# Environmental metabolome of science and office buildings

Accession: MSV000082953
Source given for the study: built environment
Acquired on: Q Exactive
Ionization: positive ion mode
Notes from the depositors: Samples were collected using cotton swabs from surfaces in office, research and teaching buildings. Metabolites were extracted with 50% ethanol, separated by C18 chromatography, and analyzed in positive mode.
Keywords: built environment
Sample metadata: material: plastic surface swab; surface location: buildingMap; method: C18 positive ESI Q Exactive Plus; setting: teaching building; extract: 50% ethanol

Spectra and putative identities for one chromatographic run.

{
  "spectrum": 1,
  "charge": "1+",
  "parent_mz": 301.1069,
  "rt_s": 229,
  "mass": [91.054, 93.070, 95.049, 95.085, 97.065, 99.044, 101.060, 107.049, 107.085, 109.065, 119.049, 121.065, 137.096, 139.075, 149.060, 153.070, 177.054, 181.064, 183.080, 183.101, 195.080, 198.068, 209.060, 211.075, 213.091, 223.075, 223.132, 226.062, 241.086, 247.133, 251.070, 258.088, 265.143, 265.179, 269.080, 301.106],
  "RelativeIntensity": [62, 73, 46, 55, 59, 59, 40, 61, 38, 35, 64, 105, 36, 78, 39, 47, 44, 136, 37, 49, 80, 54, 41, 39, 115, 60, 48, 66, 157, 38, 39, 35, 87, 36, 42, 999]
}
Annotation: Ion C17H17O5+, likely [M+H]+ of C17H16O5; structure open.
Fragment ions: 91.054: C7H7+; 93.070: C7H9+; 95.049: C6H7O+; 95.085: C7H11+; 97.065: C6H9O+; 99.044: C5H7O2+; 101.060: C5H9O2+; 107.049: C7H7O+ loss of C10H10O4; 107.085: C8H11+ loss of C9H6O5; 109.065: C7H9O+ loss of C10H8O4; 119.049: C8H7O+ loss of C9H10O4; 121.065: C8H9O+ loss of C9H8O4; 137.096: C9H13O+ loss of C8H4O4; 139.075: C8H11O2+ loss of C9H6O3; 149.060: C9H9O2+ loss of C8H8O3; 153.070: C12H9+ loss of C5H8O5; 177.054: C10H9O3+ loss of C7H8O2; 181.064: C13H9O+ loss of C4H8O4; 183.080: C13H11O+ loss of C4H6O4; 195.080: C14H11O+ loss of C3H6O4; 198.068: C13H10O2+•; 209.060: C14H9O2+ loss of C3H8O3; 211.075: C14H11O2+ loss of C3H6O3; 213.091: C14H13O2+ loss of C3H4O3; 223.075: C15H11O2+ loss of C2H6O3; 226.062: C14H10O3+•; 241.086: C15H13O3+ loss of C2H4O2; 251.070: C16H11O3+ loss of CH6O2; 258.088: C15H14O4+•; 269.080: C16H13O4+ loss of CH4O; 301.106: C17H17O5+ precursor

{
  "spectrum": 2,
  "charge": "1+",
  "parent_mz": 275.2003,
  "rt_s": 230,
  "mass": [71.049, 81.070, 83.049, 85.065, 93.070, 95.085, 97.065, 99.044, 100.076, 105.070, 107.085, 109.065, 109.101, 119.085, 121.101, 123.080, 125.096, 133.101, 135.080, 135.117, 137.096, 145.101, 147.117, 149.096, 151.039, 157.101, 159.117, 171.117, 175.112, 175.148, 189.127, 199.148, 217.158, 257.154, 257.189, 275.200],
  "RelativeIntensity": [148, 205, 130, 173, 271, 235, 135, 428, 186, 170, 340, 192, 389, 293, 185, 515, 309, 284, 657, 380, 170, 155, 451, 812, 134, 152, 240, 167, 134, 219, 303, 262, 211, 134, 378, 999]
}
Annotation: The ion is C18H27O2+.
Fragment ions: 71.049: C4H7O+; 81.070: C6H9+ loss of C12H18O2; 83.049: C5H7O+ loss of C13H20O; 85.065: C5H9O+ loss of C13H18O; 93.070: C7H9+ loss of C11H18O2; 95.085: C7H11+ loss of C11H16O2; 97.065: C6H9O+ loss of C12H18O; 99.044: C5H7O2+ loss of C13H20; 105.070: C8H9+ loss of C10H18O2; 107.085: C8H11+ loss of C10H16O2; 109.065: C7H9O+ loss of C11H18O; 109.101: C8H13+ loss of C10H14O2; 119.085: C9H11+ loss of C9H16O2; 121.101: C9H13+ loss of C9H14O2; 123.080: C8H11O+ loss of C10H16O; 133.101: C10H13+ loss of C8H14O2; 135.080: C9H11O+ loss of C9H16O; 135.117: C10H15+ loss of C8H12O2; 137.096: C9H13O+ loss of C9H14O; 145.101: C11H13+ loss of C7H14O2; 147.117: C11H15+ loss of C7H12O2; 149.096: C10H13O+ loss of C8H14O; 157.101: C12H13+ loss of C6H14O2; 159.117: C12H15+ loss of C6H12O2; 171.117: C13H15+ loss of C5H12O2; 175.112: C12H15O+ loss of C6H12O; 175.148: C13H19+ loss of C5H8O2; 189.127: C13H17O+ loss of C5H10O; 199.148: C15H19+ loss of C3H8O2; 217.158: C15H21O+ loss of C3H6O; 257.189: C18H25O+ loss of H2O; 275.200: C18H27O2+ precursor

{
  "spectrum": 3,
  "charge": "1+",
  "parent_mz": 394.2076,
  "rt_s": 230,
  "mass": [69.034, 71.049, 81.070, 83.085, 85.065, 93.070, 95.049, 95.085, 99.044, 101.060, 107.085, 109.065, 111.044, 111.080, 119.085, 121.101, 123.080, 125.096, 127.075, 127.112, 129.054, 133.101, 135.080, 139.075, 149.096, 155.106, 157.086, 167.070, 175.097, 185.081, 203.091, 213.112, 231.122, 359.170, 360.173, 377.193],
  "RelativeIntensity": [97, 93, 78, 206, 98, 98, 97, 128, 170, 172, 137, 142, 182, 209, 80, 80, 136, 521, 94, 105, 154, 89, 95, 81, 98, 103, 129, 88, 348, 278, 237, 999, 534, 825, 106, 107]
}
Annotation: Ion C17H32NO9+, likely [M+NH4]+ of C17H28O9; structure open.
Fragment ions: 69.034: C4H5O+; 71.049: C4H7O+; 81.070: C6H9+; 83.085: C6H11+; 85.065: C5H9O+; 93.070: C7H9+; 95.049: C6H7O+; 95.085: C7H11+; 99.044: C5H7O2+; 101.060: C5H9O2+; 107.085: C8H11+; 109.065: C7H9O+; 111.044: C6H7O2+; 111.080: C7H11O+; 119.085: C9H11+; 121.101: C9H13+; 123.080: C8H11O+; 127.075: C7H11O2+; 127.112: C8H15O+; 129.054: C6H9O3+; 133.101: C10H13+; 135.080: C9H11O+; 139.075: C8H11O2+; 149.096: C10H13O+; 155.106: C9H15O2+; 157.086: C8H13O3+; 167.070: C9H11O3+; 175.097: C8H15O4+; 185.081: C9H13O4+; 203.091: C9H15O5+ loss of C8H17NO4; 213.112: C11H17O4+ loss of C6H15NO5; 231.122: C11H19O5+ loss of C6H13NO4; 359.170: C17H27O8+ loss of H2O + NH3

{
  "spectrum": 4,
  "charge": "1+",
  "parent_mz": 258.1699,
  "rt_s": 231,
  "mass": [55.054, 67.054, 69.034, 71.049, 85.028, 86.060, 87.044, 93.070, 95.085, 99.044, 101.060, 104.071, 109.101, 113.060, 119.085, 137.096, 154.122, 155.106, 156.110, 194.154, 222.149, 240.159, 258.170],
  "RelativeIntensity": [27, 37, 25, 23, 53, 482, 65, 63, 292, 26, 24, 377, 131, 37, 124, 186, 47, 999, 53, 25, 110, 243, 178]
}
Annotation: Ion C13H24NO4+, likely [M+H]+ of C13H23NO4; structure open.
Fragment ions: 85.028: C4H5O2+ loss of C9H19NO2; 86.060: C4H8NO+ loss of C9H16O3; 87.044: C4H7O2+ loss of C9H17NO2; 93.070: C7H9+ loss of C6H15NO4; 95.085: C7H11+ loss of C6H13NO4; 104.071: C4H10NO2+ loss of C9H14O2; 109.101: C8H13+ loss of C5H11NO4; 119.085: C9H11+ loss of C4H13NO4; 137.096: C9H13O+ loss of C4H11NO3; 154.122: C9H16NO+ loss of C4H8O3; 155.106: C9H15O2+ loss of C4H9NO2; 222.149: C13H20NO2+ loss of 2 H2O; 240.159: C13H22NO3+ loss of H2O; 258.170: C13H24NO4+ precursor

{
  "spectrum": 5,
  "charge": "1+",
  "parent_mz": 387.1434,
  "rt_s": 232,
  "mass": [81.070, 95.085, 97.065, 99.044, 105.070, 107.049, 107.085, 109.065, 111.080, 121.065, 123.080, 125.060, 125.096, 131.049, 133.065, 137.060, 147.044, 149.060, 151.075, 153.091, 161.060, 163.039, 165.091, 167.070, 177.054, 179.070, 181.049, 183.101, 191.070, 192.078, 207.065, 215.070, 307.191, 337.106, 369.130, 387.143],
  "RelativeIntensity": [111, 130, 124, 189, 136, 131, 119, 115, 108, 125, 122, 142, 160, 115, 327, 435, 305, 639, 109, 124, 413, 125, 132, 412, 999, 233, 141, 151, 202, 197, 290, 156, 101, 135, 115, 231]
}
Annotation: The ion is C21H23O7+.
Fragment ions: 81.070: C6H9+; 95.085: C7H11+; 97.065: C6H9O+; 99.044: C5H7O2+; 105.070: C8H9+; 107.049: C7H7O+; 107.085: C8H11+; 109.065: C7H9O+; 111.080: C7H11O+; 121.065: C8H9O+; 123.080: C8H11O+; 125.060: C7H9O2+; 131.049: C9H7O+; 133.065: C9H9O+; 137.060: C8H9O2+; 147.044: C9H7O2+; 149.060: C9H9O2+; 151.075: C9H11O2+; 153.091: C9H13O2+; 161.060: C10H9O2+; 163.039: C9H7O3+; 165.091: C10H13O2+; 167.070: C9H11O3+; 177.054: C10H9O3+; 179.070: C10H11O3+; 181.049: C9H9O4+; 183.101: C10H15O3+; 191.070: C11H11O3+ loss of C10H12O4; 192.078: C11H12O3+•; 207.065: C11H11O4+ loss of C10H12O3; 215.070: C13H11O3+ loss of C8H12O4; 337.106: C20H17O5+ loss of CH6O2; 387.143: C21H23O7+ precursor

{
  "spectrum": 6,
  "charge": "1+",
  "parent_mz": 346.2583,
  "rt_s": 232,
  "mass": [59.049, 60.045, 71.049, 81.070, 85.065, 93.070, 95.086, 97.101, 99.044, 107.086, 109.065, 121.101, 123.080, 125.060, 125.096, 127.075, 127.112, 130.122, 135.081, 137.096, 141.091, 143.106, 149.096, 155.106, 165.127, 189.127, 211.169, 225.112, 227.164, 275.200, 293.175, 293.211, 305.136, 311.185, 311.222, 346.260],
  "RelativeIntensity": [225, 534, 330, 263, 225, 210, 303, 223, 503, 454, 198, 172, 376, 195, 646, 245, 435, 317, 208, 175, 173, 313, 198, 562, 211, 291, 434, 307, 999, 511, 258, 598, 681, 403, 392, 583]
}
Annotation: The ion is C18H36NO5+.
Fragment ions: 59.049: C3H7O+; 71.049: C4H7O+; 81.070: C6H9+; 85.065: C5H9O+; 93.070: C7H9+; 95.086: C7H11+; 97.101: C7H13+; 99.044: C5H7O2+; 107.086: C8H11+; 109.065: C7H9O+; 121.101: C9H13+; 123.080: C8H11O+; 125.060: C7H9O2+; 127.075: C7H11O2+; 127.112: C8H15O+; 135.081: C9H11O+; 137.096: C9H13O+; 141.091: C8H13O2+; 143.106: C8H15O2+; 149.096: C10H13O+ loss of C8H23NO4; 155.106: C9H15O2+ loss of C9H21NO3; 165.127: C11H17O+ loss of C7H19NO4; 189.127: C13H17O+ loss of C5H19NO4; 211.169: C13H23O2+ loss of C5H13NO3; 227.164: C13H23O3+ loss of C5H13NO2; 275.200: C18H27O2+ loss of H9NO3; 293.211: C18H29O3+ loss of 2 H2O + NH3; 311.222: C18H31O4+ loss of H2O + NH3; 346.260: C18H36NO5+ precursor

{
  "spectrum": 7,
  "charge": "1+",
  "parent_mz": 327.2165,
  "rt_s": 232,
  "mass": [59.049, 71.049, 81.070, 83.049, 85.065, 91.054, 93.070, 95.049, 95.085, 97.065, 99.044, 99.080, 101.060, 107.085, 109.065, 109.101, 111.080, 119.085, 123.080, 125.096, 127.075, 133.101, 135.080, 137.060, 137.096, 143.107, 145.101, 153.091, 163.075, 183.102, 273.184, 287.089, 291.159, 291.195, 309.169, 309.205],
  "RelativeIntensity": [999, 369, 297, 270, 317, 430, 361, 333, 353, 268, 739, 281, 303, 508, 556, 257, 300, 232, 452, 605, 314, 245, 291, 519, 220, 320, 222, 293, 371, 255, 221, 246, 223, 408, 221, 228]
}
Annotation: The ion is C18H31O5+.
Fragment ions: 59.049: C3H7O+; 71.049: C4H7O+; 81.070: C6H9+; 83.049: C5H7O+; 85.065: C5H9O+; 91.054: C7H7+; 93.070: C7H9+; 95.049: C6H7O+; 95.085: C7H11+; 97.065: C6H9O+; 99.044: C5H7O2+; 99.080: C6H11O+; 101.060: C5H9O2+; 107.085: C8H11+; 109.065: C7H9O+; 109.101: C8H13+; 111.080: C7H11O+; 119.085: C9H11+; 123.080: C8H11O+; 127.075: C7H11O2+; 133.101: C10H13+ loss of C8H18O5; 135.080: C9H11O+ loss of C9H20O4; 137.060: C8H9O2+ loss of C10H22O3; 137.096: C9H13O+ loss of C9H18O4; 143.107: C8H15O2+ loss of C10H16O3; 145.101: C11H13+ loss of C7H18O5; 153.091: C9H13O2+ loss of C9H18O3; 163.075: C10H11O2+ loss of C8H20O3; 183.102: C10H15O3+ loss of C8H16O2; 273.184: C18H25O2+ loss of 3 H2O; 291.195: C18H27O3+ loss of 2 H2O; 309.205: C18H29O4+ loss of H2O

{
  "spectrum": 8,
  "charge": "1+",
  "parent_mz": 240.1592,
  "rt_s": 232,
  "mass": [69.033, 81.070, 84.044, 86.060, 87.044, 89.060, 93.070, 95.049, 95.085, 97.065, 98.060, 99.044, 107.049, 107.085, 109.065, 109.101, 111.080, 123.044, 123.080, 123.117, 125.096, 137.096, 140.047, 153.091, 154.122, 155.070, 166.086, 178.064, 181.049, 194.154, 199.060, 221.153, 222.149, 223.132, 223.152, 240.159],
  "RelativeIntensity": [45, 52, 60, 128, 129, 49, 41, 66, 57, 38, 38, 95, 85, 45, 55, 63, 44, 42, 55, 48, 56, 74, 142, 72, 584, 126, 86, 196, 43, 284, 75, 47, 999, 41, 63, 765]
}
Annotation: The ion is C13H22NO3+.
Fragment ions: 69.033: C4H5O+ loss of C9H17NO2; 81.070: C6H9+ loss of C7H13NO3; 84.044: C4H6NO+ loss of C9H16O2; 86.060: C4H8NO+ loss of C9H14O2; 87.044: C4H7O2+ loss of C9H15NO; 93.070: C7H9+ loss of C6H13NO3; 95.049: C6H7O+ loss of C7H15NO2; 95.085: C7H11+ loss of C6H11NO3; 99.044: C5H7O2+ loss of C8H15NO; 107.049: C7H7O+ loss of C6H15NO2; 107.085: C8H11+ loss of C5H11NO3; 109.065: C7H9O+ loss of C6H13NO2; 109.101: C8H13+ loss of C5H9NO3; 111.080: C7H11O+ loss of C6H11NO2; 123.044: C7H7O2+ loss of C6H15NO; 123.080: C8H11O+ loss of C5H11NO2; 123.117: C9H15+ loss of C4H7NO3; 137.096: C9H13O+ loss of C4H9NO2; 140.047: C7H8O3+•; 153.091: C9H13O2+ loss of C4H9NO; 154.122: C9H16NO+ loss of C4H6O2; 155.070: C8H11O3+ loss of C5H11N; 166.086: C9H12NO2+ loss of C4H10O; 194.154: C12H20NO+ loss of CH2O2; 222.149: C13H20NO2+ loss of H2O; 223.132: C13H19O3+ loss of NH3; 240.159: C13H22NO3+ precursor

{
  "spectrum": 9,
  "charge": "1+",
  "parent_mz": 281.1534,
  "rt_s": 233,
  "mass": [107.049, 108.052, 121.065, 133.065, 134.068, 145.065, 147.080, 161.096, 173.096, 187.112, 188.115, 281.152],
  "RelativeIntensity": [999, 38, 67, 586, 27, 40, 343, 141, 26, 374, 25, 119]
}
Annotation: The ion is C19H21O2+.
Fragment ions: 107.049: C7H7O+ loss of C12H14O; 121.065: C8H9O+ loss of C11H12O; 133.065: C9H9O+ loss of C10H12O; 145.065: C10H9O+ loss of C9H12O; 147.080: C10H11O+ loss of C9H10O; 161.096: C11H13O+ loss of C8H8O; 187.112: C13H15O+ loss of C6H6O; 281.152: C19H21O2+ precursor

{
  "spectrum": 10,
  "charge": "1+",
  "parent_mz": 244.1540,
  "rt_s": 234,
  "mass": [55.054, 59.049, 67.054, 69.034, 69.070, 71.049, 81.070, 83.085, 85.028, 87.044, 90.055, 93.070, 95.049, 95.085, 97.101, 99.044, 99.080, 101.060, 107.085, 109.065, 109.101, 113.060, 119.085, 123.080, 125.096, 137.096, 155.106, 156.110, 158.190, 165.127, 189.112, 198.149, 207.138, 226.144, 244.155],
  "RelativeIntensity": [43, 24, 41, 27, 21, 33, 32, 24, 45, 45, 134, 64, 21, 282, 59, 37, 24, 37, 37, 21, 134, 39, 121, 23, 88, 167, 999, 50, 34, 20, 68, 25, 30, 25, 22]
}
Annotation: The ion is C12H22NO4+.
Fragment ions: 55.054: C4H7+ loss of C8H15NO4; 67.054: C5H7+ loss of C7H15NO4; 85.028: C4H5O2+ loss of C8H17NO2; 87.044: C4H7O2+ loss of C8H15NO2; 90.055: C3H8NO2+ loss of C9H14O2; 93.070: C7H9+ loss of C5H13NO4; 95.085: C7H11+ loss of C5H11NO4; 97.101: C7H13+ loss of C5H9NO4; 109.101: C8H13+ loss of C4H9NO4; 119.085: C9H11+ loss of C3H11NO4; 137.096: C9H13O+ loss of C3H9NO3; 155.106: C9H15O2+ loss of C3H7NO2; 189.112: C9H17O4+ loss of C3H5N; 244.155: C12H22NO4+ precursor

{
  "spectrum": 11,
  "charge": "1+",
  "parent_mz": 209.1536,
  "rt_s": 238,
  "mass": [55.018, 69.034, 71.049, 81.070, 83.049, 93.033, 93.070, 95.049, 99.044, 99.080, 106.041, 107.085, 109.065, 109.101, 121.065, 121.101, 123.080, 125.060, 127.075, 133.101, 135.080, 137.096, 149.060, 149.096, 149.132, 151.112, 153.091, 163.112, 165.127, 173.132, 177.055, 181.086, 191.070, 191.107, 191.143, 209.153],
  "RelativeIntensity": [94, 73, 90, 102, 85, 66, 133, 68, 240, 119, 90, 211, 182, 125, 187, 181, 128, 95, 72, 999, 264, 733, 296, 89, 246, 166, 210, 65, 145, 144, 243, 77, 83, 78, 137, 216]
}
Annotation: The ion is C13H21O2+.
Fragment ions: 55.018: C3H3O+ loss of C10H18O; 69.034: C4H5O+ loss of C9H16O; 71.049: C4H7O+ loss of C9H14O; 81.070: C6H9+ loss of C7H12O2; 83.049: C5H7O+ loss of C8H14O; 93.033: C6H5O+ loss of C7H16O; 93.070: C7H9+ loss of C6H12O2; 95.049: C6H7O+ loss of C7H14O; 99.044: C5H7O2+ loss of C8H14; 99.080: C6H11O+ loss of C7H10O; 107.085: C8H11+ loss of C5H10O2; 109.065: C7H9O+ loss of C6H12O; 109.101: C8H13+ loss of C5H8O2; 121.065: C8H9O+ loss of C5H12O; 121.101: C9H13+ loss of C4H8O2; 123.080: C8H11O+ loss of C5H10O; 125.060: C7H9O2+ loss of C6H12; 127.075: C7H11O2+ loss of C6H10; 133.101: C10H13+ loss of C3H8O2; 135.080: C9H11O+ loss of C4H10O; 137.096: C9H13O+ loss of C4H8O; 149.096: C10H13O+ loss of C3H8O; 149.132: C11H17+ loss of C2H4O2; 151.112: C10H15O+ loss of C3H6O; 153.091: C9H13O2+ loss of C4H8; 163.112: C11H15O+ loss of C2H6O; 165.127: C11H17O+ loss of C2H4O; 173.132: C13H17+ loss of 2 H2O; 191.143: C13H19O+ loss of H2O; 209.153: C13H21O2+ precursor

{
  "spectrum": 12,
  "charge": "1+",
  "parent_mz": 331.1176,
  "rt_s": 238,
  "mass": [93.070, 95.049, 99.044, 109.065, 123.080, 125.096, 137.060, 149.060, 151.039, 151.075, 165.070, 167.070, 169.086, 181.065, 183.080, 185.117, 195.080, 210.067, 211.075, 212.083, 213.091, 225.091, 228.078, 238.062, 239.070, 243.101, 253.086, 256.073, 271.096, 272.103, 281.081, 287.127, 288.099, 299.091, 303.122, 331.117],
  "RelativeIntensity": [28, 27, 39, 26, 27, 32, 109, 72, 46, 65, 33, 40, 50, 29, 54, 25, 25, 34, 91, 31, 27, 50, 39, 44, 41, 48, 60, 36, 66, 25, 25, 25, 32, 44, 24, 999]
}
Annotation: The ion is C18H19O6+.
Fragment ions: 93.070: C7H9+; 95.049: C6H7O+; 99.044: C5H7O2+; 109.065: C7H9O+; 123.080: C8H11O+; 137.060: C8H9O2+ loss of C10H10O4; 149.060: C9H9O2+ loss of C9H10O4; 151.039: C8H7O3+ loss of C10H12O3; 151.075: C9H11O2+ loss of C9H8O4; 165.070: C13H9+ loss of C5H10O6; 167.070: C9H11O3+ loss of C9H8O3; 169.086: C9H13O3+ loss of C9H6O3; 181.065: C13H9O+ loss of C5H10O5; 183.080: C13H11O+ loss of C5H8O5; 195.080: C14H11O+ loss of C4H8O5; 210.067: C14H10O2+•; 211.075: C14H11O2+ loss of C4H8O4; 212.083: C14H12O2+•; 213.091: C14H13O2+ loss of C4H6O4; 225.091: C15H13O2+ loss of C3H6O4; 228.078: C14H12O3+•; 238.062: C15H10O3+•; 239.070: C15H11O3+ loss of C3H8O3; 243.101: C15H15O3+ loss of C3H4O3; 253.086: C16H13O3+ loss of C2H6O3; 256.073: C15H12O4+•; 271.096: C16H15O4+ loss of C2H4O2; 272.103: C16H16O4+•; 281.081: C17H13O4+ loss of CH6O2; 287.127: C17H19O4+ loss of CO2; 288.099: C16H16O5+•; 299.091: C17H15O5+ loss of CH4O; 303.122: C17H19O5+ loss of CO; 331.117: C18H19O6+ precursor

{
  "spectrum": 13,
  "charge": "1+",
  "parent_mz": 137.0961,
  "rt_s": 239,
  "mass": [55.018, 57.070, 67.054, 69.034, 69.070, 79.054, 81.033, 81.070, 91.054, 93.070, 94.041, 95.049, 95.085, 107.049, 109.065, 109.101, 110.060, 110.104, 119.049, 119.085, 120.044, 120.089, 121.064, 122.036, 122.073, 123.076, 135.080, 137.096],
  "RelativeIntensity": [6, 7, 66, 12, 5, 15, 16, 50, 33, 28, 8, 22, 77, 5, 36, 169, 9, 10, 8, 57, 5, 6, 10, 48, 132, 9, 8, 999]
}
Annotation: The ion is C9H13O+.
Fragment ions: 57.070: C4H9+ loss of C5H4O; 67.054: C5H7+ loss of C4H6O; 69.034: C4H5O+ loss of C5H8; 79.054: C6H7+ loss of C3H6O; 81.033: C5H5O+ loss of C4H8; 81.070: C6H9+ loss of C3H4O; 91.054: C7H7+ loss of C2H6O; 93.070: C7H9+ loss of C2H4O; 95.049: C6H7O+ loss of C3H6; 95.085: C7H11+ loss of C2H2O; 109.065: C7H9O+ loss of C2H4; 109.101: C8H13+ loss of CO; 119.085: C9H11+ loss of H2O; 121.064: C8H9O+ loss of CH4; 122.073: C8H10O+•; 137.096: C9H13O+ precursor

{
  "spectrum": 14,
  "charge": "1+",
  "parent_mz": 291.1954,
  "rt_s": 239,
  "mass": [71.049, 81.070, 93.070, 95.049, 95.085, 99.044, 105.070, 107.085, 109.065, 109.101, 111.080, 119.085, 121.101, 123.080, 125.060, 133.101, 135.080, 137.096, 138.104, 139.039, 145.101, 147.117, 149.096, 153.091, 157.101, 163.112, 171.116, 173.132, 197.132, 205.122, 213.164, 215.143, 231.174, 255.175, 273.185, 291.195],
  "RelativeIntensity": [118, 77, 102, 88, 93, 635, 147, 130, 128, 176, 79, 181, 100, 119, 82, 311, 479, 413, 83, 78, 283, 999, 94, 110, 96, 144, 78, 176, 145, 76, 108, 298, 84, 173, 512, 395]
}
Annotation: The ion is C18H27O3+.
Fragment ions: 71.049: C4H7O+; 81.070: C6H9+; 93.070: C7H9+ loss of C11H18O3; 95.049: C6H7O+ loss of C12H20O2; 95.085: C7H11+ loss of C11H16O3; 99.044: C5H7O2+ loss of C13H20O; 105.070: C8H9+ loss of C10H18O3; 107.085: C8H11+ loss of C10H16O3; 109.065: C7H9O+ loss of C11H18O2; 109.101: C8H13+ loss of C10H14O3; 111.080: C7H11O+ loss of C11H16O2; 119.085: C9H11+ loss of C9H16O3; 121.101: C9H13+ loss of C9H14O3; 123.080: C8H11O+ loss of C10H16O2; 125.060: C7H9O2+ loss of C11H18O; 133.101: C10H13+ loss of C8H14O3; 135.080: C9H11O+ loss of C9H16O2; 137.096: C9H13O+ loss of C9H14O2; 139.039: C7H7O3+ loss of C11H20; 145.101: C11H13+ loss of C7H14O3; 147.117: C11H15+ loss of C7H12O3; 149.096: C10H13O+ loss of C8H14O2; 153.091: C9H13O2+ loss of C9H14O; 157.101: C12H13+ loss of C6H14O3; 163.112: C11H15O+ loss of C7H12O2; 171.116: C13H15+ loss of C5H12O3; 173.132: C13H17+ loss of C5H10O3; 197.132: C15H17+ loss of C3H10O3; 205.122: C13H17O2+ loss of C5H10O; 213.164: C16H21+ loss of C2H6O3; 215.143: C15H19O+ loss of C3H8O2; 231.174: C16H23O+ loss of C2H4O2; 255.175: C18H23O+ loss of 2 H2O; 273.185: C18H25O2+ loss of H2O; 291.195: C18H27O3+ precursor

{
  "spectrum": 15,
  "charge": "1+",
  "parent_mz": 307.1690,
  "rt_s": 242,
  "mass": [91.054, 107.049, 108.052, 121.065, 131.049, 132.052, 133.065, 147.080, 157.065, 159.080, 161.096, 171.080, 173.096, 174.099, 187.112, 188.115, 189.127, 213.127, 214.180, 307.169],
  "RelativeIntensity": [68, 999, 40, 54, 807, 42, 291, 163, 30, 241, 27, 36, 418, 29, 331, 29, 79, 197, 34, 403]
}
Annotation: The ion is C21H23O2+.
Fragment ions: 91.054: C7H7+; 107.049: C7H7O+; 121.065: C8H9O+ loss of C13H14O; 131.049: C9H7O+ loss of C12H16O; 133.065: C9H9O+ loss of C12H14O; 147.080: C10H11O+ loss of C11H12O; 159.080: C11H11O+ loss of C10H12O; 173.096: C12H13O+ loss of C9H10O; 187.112: C13H15O+ loss of C8H8O; 189.127: C13H17O+ loss of C8H6O; 213.127: C15H17O+ loss of C6H6O; 307.169: C21H23O2+ precursor

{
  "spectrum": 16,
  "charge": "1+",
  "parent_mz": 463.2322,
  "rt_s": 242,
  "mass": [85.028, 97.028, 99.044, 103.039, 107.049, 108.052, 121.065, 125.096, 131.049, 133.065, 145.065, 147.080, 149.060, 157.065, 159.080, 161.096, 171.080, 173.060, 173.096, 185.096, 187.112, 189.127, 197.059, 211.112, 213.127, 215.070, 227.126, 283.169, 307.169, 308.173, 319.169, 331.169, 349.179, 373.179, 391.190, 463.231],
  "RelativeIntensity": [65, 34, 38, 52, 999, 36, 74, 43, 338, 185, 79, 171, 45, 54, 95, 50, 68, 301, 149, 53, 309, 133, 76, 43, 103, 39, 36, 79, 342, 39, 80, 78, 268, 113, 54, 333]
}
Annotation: Level 3: C25H34O8 | [M+H]+ | 2-[1,7-bis(4-hydroxyphenyl)heptan-3-yloxy]-6-(hydroxymethyl)oxane-3,4,5-triol or isomer | OCC1OC(OC(CCCCc2ccc(O)cc2)CCc2ccc(O)cc2)C(O)C(O)C1O. (Phenylpropanoids and polyketides > Diarylheptanoids).
Fragment ions: 85.028: C4H5O2+; 97.028: C5H5O2+; 103.039: C4H7O3+; 107.049: C7H7O+; 121.065: C8H9O+; 131.049: C9H7O+; 133.065: C9H9O+; 145.065: C10H9O+; 147.080: C10H11O+; 149.060: C9H9O2+; 157.065: C11H9O+; 159.080: C11H11O+; 161.096: C11H13O+; 171.080: C12H11O+; 173.060: C11H9O2+; 173.096: C12H13O+; 185.096: C13H13O+; 187.112: C13H15O+; 189.127: C13H17O+; 197.059: C13H9O2+; 211.112: C15H15O+; 213.127: C15H17O+; 215.070: C13H11O3+; 283.169: C19H23O2+ loss of C6H12O6; 319.169: C22H23O2+ loss of C3H12O6; 349.179: C23H25O3+ loss of C2H10O5; 373.179: C25H25O3+ loss of H10O5; 463.231: C25H35O8+ precursor

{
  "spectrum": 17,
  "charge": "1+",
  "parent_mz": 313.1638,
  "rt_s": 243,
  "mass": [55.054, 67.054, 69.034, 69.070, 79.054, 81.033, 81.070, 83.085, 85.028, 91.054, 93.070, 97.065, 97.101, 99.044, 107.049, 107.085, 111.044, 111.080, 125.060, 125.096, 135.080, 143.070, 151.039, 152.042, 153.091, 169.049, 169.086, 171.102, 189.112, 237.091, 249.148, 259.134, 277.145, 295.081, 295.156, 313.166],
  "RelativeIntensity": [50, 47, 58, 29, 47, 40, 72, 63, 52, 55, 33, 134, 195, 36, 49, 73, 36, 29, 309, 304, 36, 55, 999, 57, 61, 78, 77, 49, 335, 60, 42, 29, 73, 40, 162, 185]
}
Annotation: Ion C16H25O6+, likely [M+H]+ of C16H24O6; structure open.
Fragment ions: 55.054: C4H7+; 67.054: C5H7+; 69.034: C4H5O+; 79.054: C6H7+; 81.070: C6H9+; 83.085: C6H11+; 85.028: C4H5O2+; 91.054: C7H7+; 97.065: C6H9O+; 97.101: C7H13+; 107.049: C7H7O+; 107.085: C8H11+; 125.060: C7H9O2+ loss of C9H16O4; 143.070: C7H11O3+ loss of C9H14O3; 151.039: C8H7O3+ loss of C8H18O3; 153.091: C9H13O2+ loss of C7H12O4; 169.049: C8H9O4+ loss of C8H16O2; 169.086: C9H13O3+ loss of C7H12O3; 171.102: C9H15O3+ loss of C7H10O3; 189.112: C9H17O4+ loss of C7H8O2; 249.148: C15H21O3+ loss of CH2O2 + H2O; 313.166: C16H25O6+ precursor

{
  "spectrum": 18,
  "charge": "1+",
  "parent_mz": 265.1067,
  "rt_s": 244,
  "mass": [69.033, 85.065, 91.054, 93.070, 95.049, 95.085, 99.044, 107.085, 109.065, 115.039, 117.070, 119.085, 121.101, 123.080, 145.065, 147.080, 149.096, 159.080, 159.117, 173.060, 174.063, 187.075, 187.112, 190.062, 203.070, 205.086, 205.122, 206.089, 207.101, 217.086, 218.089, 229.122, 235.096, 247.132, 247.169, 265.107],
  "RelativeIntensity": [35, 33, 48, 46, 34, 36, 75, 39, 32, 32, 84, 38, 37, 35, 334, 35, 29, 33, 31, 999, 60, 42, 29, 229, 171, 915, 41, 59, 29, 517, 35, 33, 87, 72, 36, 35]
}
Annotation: The ion is C14H17O5+.
Fragment ions: 91.054: C7H7+ loss of C7H10O5; 93.070: C7H9+ loss of C7H8O5; 99.044: C5H7O2+ loss of C9H10O3; 117.070: C9H9+ loss of C5H8O5; 145.065: C10H9O+ loss of C4H8O4; 173.060: C11H9O2+ loss of C3H8O3; 187.075: C12H11O2+ loss of C2H6O3; 190.062: C11H10O3+•; 203.070: C12H11O3+ loss of C2H6O2; 205.086: C12H13O3+ loss of C2H4O2; 217.086: C13H13O3+ loss of CH4O2; 235.096: C13H15O4+ loss of CH2O; 265.107: C14H17O5+ precursor
